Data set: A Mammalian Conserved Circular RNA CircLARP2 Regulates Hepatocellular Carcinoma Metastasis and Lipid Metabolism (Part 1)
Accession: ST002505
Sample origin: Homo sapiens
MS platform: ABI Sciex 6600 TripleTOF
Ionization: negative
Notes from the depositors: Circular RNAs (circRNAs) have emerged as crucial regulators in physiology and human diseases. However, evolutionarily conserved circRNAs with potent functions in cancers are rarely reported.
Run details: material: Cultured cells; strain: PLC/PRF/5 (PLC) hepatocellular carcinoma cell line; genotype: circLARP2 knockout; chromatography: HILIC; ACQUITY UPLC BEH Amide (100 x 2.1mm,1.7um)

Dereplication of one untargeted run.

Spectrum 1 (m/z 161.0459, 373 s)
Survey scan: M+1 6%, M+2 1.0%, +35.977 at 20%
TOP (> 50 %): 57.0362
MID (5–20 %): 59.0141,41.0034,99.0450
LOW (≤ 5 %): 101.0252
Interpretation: Fragment formulas: 59.0141 C2H3O2-, 57.0362 C3H5O-. The ion is C6H9O5-. Confidence 0.91.

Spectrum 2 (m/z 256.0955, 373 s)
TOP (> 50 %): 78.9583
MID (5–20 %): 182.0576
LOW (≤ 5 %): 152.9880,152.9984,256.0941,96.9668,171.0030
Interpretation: Assigned ions: 182.0576 C5H13NO4P-, 78.9583 O3P-. The ion is C8H19NO6P-. Class: Glycerophospholipids. Confidence 0.97.

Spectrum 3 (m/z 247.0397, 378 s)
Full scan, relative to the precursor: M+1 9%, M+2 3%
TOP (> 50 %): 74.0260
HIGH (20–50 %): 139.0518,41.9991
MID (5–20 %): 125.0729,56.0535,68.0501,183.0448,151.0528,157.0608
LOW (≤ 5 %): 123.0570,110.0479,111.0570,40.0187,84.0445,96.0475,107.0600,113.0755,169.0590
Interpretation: Fragments: 157.0608 C6H9N2O3-, 139.0518 C6H7N2O2-, 125.0729 C6H9N2O-, 74.0260 C2H4NO2-, 68.0501 C4H6N-, 41.9991 CNO-. Likely formula C8H12N2O5S ([M-H]-, ion C8H11N2O5S-). Class: Carboxylic acids and derivatives. Confidence 0.99.

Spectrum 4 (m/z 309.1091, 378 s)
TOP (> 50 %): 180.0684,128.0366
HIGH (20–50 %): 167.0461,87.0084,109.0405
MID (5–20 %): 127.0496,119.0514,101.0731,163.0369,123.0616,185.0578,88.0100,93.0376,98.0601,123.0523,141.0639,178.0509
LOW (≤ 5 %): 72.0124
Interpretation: Assigned ions: 167.0461 C7H7N2O3-, 128.0366 C5H6NO3-, 109.0405 C5H5N2O-. Level 3: C14H18N2O6 | [M-H]- | Glutamyltyrosine or isomer | NC(CCC(=O)NC(Cc1ccc(O)cc1)C(=O)O)C(=O)O

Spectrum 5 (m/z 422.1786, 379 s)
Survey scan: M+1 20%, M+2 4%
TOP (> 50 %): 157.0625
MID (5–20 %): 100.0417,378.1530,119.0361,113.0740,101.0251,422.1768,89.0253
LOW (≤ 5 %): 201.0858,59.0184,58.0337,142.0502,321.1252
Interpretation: Fragments: 378.1530 C14H24N3O9-, 157.0625 C6H9N2O3-, 119.0361 C4H7O4-, 100.0417 C4H6NO2-. Likely formula C16H29N3O10 ([M-H]-, ion C16H28N3O10-). Confidence 0.99.
Candidates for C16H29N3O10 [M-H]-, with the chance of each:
- CC(=O)NC1C(OC(C)C(N)C(=O)NC(C(=O)O)C(C)O)OC(CO)C(O)C1O (in silico) 16%
- CC(=O)NC1C(OC(C)C(NC(=O)C(N)C(C)O)C(=O)O)OC(CO)C(O)C1O (in silico) 5%
- none of these 79%

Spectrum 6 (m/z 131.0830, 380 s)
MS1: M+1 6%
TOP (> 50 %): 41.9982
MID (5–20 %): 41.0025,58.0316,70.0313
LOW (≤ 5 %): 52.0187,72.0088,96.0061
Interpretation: Assigned ions: 72.0088 C2H2NO2-, 70.0313 C3H4NO-, 52.0187 C3H2N-, 41.9982 CNO-, 41.0025 C2HO-. Likely formula C5H12N2O2 ([M-H]-, ion C5H11N2O2-). Confidence 0.97.
Candidates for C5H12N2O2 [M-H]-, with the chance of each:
- Ornithine, NCCCC(N)C(=O)O 24%
- none of these 76%

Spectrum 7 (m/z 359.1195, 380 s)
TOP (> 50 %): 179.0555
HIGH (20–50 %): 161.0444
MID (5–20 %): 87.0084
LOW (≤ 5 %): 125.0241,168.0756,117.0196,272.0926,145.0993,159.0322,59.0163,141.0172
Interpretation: Main product ions: 179.0555 C6H11O6-, 161.0444 C6H9O5-, 125.0241 C6H5O3-, 117.0196 C4H5O4-, 87.0084 C3H3O3-. The ion is C12H23O12-. Class: Organooxygen compounds. Confidence 0.99.

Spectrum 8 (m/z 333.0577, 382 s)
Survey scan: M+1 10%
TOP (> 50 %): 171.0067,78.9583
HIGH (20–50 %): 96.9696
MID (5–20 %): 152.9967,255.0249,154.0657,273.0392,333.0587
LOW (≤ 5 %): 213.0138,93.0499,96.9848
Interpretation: Main product ions: 273.0392 C7H14O9P-, 255.0249 C7H12O8P-, 171.0067 C3H8O6P-, 152.9967 C3H6O5P-, 96.9696 H2O4P-, 78.9583 O3P-. Likely formula C9H19O11P ([M-H]-, ion C9H18O11P-). Confidence 0.92.
Candidates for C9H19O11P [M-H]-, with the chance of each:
- Glycerylphosphoinositol, O=P(O)(OCC(O)CO)OC1C(O)C(O)C(O)C(O)C1O 10%
- O=P(O)(OCC(O)CO)OC1OC(CO)C(O)C(O)C1O 3%
- none of these 87%

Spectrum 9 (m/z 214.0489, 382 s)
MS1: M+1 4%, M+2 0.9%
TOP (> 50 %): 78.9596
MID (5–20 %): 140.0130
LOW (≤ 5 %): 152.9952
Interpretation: Assigned ions: 140.0130 C2H7NO4P-, 78.9596 O3P-. The ion is C5H13NO6P-. Class: Glycerophospholipids. Confidence 1.00.

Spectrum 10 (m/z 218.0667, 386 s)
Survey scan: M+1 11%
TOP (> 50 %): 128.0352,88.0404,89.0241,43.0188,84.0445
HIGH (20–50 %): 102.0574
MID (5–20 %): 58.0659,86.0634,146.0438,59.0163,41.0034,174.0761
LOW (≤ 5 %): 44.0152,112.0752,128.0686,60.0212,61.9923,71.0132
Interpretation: Fragments: 128.0352 C5H6NO3-, 102.0574 C4H8NO2-, 89.0241 C3H5O3-, 88.0404 C3H6NO2-, 84.0445 C4H6NO-, 43.0188 C2H3O-. The ion is C8H12NO6-. Class: Carboxylic acids and derivatives. Confidence 1.00.

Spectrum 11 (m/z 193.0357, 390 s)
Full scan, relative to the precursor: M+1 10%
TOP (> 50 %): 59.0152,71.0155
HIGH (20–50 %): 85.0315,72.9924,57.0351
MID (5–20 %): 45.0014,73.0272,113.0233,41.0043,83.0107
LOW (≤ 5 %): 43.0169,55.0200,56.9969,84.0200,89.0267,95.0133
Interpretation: Marker ions: 59.0152 acetate or sugar cross-ring ion. Level 3: C6H10O7 | [M-H]- | 2,3,4,5-tetrahydroxy-6-oxohexanoic acid or isomer | O=CC(O)C(O)C(O)C(O)C(=O)O The isomer Glucuronic acid (O=C(O)C1OC(O)C(O)C(O)C1O) fits about as well. Belongs to Organic oxygen compounds > Organooxygen compounds.

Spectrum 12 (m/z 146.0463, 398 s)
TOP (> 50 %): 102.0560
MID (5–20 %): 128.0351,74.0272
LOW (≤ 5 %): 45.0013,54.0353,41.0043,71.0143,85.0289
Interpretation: Main product ions: 128.0351 C5H6NO3-, 102.0560 C4H8NO2-. C5H9NO4, seen as [M-H]-. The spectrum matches glutamic acid, NC(CCC(=O)O)C(=O)O (MSI level 2). Stereochemistry is not determined.

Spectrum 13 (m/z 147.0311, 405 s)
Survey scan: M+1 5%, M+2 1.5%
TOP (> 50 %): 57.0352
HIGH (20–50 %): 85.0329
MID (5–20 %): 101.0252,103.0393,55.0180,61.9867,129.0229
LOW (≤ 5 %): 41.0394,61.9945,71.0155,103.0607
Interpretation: Fragments: 101.0252 C4H5O3-, 57.0352 C3H5O-. The ion is C5H7O5-. Confidence 0.92.

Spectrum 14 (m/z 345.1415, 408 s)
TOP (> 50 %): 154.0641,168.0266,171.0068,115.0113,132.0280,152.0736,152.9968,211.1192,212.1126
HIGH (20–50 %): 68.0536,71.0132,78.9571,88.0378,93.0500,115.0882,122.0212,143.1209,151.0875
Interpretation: The ion is C13H21N4O7-. This ion alone may not settle the call. Confidence 0.95.

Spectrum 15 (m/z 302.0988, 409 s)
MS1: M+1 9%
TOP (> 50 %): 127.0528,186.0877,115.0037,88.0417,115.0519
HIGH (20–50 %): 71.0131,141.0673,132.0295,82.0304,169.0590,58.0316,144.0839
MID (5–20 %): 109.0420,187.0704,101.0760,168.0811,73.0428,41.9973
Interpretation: Fragment formulas: 186.0877 C7H12N3O3-, 127.0528 C5H7N2O2-, 115.0037 C4H3O4-, 88.0417 C3H6NO2-. Likely formula C11H17N3O7 ([M-H]-, ion C11H16N3O7-). Class: Carboxylic acids and derivatives. Confidence 0.99.
Candidates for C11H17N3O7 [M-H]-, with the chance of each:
- CC(=O)NC(CCC(N)=O)C(=O)NC(CC(=O)O)C(=O)O (in silico) 21%
- none of these 79%

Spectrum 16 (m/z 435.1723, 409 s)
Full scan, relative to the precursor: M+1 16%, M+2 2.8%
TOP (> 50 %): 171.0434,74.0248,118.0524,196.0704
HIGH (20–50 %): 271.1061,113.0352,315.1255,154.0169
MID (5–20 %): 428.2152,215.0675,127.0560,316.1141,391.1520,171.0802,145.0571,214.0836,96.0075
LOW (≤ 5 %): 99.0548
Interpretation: Peaks explained: 316.1141 C12H18N3O7-, 215.0675 C8H11N2O5-, 127.0560 C10H7-, 118.0524 C4H8NO3-, 113.0352 C4H5N2O2-, 74.0248 C2H4NO2-. Likely formula C16H28N4O10 ([M-H]-, ion C16H27N4O10-). Confidence 0.99.
Candidates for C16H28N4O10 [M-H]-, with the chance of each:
- CC(=O)NC1C(NC(=O)CC(N)C(=O)NC(C(=O)O)C(C)O)OC(CO)C(O)C1O (in silico) 11%
- none of these 89%

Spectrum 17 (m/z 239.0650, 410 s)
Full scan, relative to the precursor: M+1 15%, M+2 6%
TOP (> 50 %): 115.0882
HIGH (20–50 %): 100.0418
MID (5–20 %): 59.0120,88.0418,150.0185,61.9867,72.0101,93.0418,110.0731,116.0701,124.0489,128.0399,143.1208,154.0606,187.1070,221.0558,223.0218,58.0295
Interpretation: The ion is C8H12N2NaO5-. Class: Carboxylic acids and derivatives. This ion alone may not settle the call. Confidence 0.98.

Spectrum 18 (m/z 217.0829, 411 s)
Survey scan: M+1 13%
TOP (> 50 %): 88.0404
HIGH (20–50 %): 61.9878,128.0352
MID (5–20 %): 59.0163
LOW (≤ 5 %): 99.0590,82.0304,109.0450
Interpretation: Main product ions: 128.0352 C5H6NO3-, 88.0404 C3H6NO2-. The ion is C8H13N2O5-. Class: Carboxylic acids and derivatives. Confidence 1.00.

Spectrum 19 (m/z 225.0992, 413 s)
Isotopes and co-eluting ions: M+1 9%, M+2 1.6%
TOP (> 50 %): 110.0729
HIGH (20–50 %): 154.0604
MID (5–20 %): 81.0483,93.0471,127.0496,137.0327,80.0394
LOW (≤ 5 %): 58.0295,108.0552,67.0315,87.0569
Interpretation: Main product ions: 154.0604 C6H8N3O2-, 110.0729 C5H8N3-, 93.0471 C5H5N2-. The ion is C9H13N4O3-. Class: Carboxylic acids and derivatives. Confidence 1.00.

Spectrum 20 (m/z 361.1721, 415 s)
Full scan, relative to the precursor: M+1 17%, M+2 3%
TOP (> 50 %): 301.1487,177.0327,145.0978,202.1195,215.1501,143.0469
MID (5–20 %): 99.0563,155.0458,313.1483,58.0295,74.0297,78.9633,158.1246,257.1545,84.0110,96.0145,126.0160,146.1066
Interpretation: Assigned ions: 301.1487 C12H21N4O5-, 215.1501 C9H19N4O2-, 202.1195 C8H16N3O3-, 145.0978 C6H13N2O2-. The ion is C14H25N4O7-. Confidence 0.93.

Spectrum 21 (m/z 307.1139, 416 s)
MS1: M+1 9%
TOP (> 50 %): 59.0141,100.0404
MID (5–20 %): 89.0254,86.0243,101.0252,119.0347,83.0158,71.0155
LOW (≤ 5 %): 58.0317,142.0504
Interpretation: Main product ions: 119.0347 C4H7O4-, 101.0252 C4H5O3-, 100.0404 C4H6NO2-, 89.0254 C3H5O3-, 86.0243 C3H4NO2-, 59.0141 C2H3O2-. Likely formula C11H20N2O8 ([M-H]-, ion C11H19N2O8-). Class: Organooxygen compounds. Confidence 0.91.
Candidates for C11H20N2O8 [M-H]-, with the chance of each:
- Tn Antigen, CC(=O)NC1C(OCC(N)C(=O)O)OC(CO)C(O)C1O 25%
- none of these 75%

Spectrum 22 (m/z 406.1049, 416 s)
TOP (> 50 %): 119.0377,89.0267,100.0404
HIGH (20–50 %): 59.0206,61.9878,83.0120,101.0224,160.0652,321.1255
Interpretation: Main product ions: 321.1255 C16H18FN2O4-, 100.0404 C4H6NO2-, 83.0120 C2H2F3-. Precursor ion composition C16H19F3N3O4S-; no structure assigned.

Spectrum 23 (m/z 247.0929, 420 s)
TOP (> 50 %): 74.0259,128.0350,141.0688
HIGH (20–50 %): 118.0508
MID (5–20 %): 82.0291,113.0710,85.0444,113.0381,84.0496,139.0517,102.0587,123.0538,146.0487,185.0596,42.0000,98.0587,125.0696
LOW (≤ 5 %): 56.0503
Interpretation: Assigned ions: 128.0350 C5H6NO3-, 118.0508 C4H8NO3-, 74.0259 C2H4NO2-. The ion is C9H15N2O6-. Confidence 1.00.

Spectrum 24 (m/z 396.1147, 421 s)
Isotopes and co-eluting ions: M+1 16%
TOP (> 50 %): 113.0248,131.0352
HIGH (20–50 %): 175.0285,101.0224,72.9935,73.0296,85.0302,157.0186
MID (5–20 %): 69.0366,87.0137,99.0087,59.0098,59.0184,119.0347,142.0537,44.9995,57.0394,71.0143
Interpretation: Assigned ions: 131.0352 C5H7O4-, 113.0248 C5H5O3-, 72.9935 C2HO3-. Likely formula C14H23NO12 ([M-H]-, ion C14H22NO12-). Confidence 0.94.
Candidates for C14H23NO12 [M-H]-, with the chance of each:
- beta-GlcpA-(1->3)-GalpNAc, CC(=O)NC1C(O)OC(CO)C(O)C1OC1OC(C(=O)O)C(O)C(O)C1O 10%
- alpha-GlcNAc-(1->4)-GlcA, CC(=O)NC1C(OC2C(C(=O)O)OC(O)C(O)C2O)OC(CO)C(O)C1O 8%
- none of these 82%

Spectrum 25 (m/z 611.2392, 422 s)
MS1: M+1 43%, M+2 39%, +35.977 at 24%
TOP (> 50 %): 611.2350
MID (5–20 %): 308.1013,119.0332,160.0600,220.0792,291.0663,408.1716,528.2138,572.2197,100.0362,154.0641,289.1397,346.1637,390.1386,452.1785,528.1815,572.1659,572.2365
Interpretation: Formula only (level 4): ion C33H34F3N2O6-; adduct uncertain.

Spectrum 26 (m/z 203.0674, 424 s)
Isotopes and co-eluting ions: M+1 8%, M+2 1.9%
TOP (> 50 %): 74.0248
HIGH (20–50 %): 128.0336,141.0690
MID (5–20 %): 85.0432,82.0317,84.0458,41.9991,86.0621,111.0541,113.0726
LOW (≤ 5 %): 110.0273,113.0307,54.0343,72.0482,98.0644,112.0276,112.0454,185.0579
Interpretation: Peaks explained: 128.0336 C5H6NO3-, 113.0726 C5H9N2O-, 86.0621 C4H8NO-, 84.0458 C4H6NO-, 74.0248 C2H4NO2-, 41.9991 CNO-. The ion is C7H11N2O5-. Class: Carboxylic acids and derivatives. Confidence 1.00.

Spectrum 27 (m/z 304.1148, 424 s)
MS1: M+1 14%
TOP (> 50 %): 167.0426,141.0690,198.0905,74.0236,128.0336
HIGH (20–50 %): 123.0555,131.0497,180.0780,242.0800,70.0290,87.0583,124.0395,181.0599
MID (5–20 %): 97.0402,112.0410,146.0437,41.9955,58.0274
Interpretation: Fragments: 128.0336 C5H6NO3-, 123.0555 C6H7N2O-, 74.0236 C2H4NO2-. Likely formula C11H19N3O7 ([M-H]-, ion C11H18N3O7-). Confidence 0.90.

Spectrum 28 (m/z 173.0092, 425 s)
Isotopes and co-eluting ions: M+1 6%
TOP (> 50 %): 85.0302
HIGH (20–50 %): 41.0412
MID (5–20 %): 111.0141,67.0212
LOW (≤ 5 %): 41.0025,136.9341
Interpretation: Fragment formulas: 85.0302 C4H5O2-, 41.0412 C3H5-. The ion is C6H5O6-. Class: Carboxylic acids and derivatives. Confidence 1.00.

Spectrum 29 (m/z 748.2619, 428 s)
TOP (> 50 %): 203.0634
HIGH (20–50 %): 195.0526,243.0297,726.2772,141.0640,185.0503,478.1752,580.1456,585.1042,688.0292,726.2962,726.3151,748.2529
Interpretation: Unknown.
